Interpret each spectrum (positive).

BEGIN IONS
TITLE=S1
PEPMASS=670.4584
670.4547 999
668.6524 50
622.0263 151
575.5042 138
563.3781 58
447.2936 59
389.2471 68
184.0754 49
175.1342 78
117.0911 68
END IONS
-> Unassigned. RT = 559 s

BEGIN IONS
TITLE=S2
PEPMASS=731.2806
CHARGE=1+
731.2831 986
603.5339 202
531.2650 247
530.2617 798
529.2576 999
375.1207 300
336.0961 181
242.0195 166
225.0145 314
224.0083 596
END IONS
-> The ion is C42H44NaO10+. Another ion of the same compound would help confirm this. RT = 516 s.
Fragment ions: 731.2831 = precursor; 529.2576 = C33H37O6+; 375.1207 = C21H20NaO5+; 336.0961 = C18H17NaO5+•

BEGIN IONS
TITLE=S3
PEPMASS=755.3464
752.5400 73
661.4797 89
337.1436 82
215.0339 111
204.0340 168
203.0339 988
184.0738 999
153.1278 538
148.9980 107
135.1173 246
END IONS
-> No annotation. RT = 534 s

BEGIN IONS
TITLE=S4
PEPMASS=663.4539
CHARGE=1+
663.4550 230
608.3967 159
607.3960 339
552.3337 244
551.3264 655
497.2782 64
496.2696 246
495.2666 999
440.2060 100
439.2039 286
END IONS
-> Putatively Tris(2,4-di-tert-butylphenyl)phosphate (C42H63O4P, [M+H]+): CC(C)(C)c1ccc(OP(=O)(Oc2ccc(C(C)(C)C)cc2C(C)(C)C)Oc2ccc(C(C)(C)C)cc2C(C)(C)C)c(C(C)(C)C)c1. Compound class: Organic acids and derivatives / Organic phosphoric acids and derivatives. RT = 709 s.
Fragment ions: 663.4550 = precursor; 551.3264 = C34H48O4P+; 495.2666 = C30H40O4P+; 439.2039 = C26H32O4P+

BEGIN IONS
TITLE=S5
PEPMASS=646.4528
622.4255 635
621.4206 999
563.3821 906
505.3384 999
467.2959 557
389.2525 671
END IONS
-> Not annotated. RT = 689 s

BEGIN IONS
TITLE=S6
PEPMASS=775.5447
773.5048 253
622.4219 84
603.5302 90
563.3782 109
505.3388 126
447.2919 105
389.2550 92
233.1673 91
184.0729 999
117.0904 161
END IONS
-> No annotation. RT = 608 s

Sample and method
Source given for the study: food metagenome
Mass spectrometer: maXis
Study design: Global FoodOmics survey of fruit and vegetable metabolomes from many different foods, extracted with ethanol and profiled by untargeted LC-MS/MS. Each food item is a separate sample, with blanks and a standard mix as controls.
Extract: ethanol
Method: dilution 1x
Treatment: raw
Material: polluted orange inner piece (proximal to pollution on outer skin)
Data set: GFOP - Food - Plate16 fruit/veg
MassIVE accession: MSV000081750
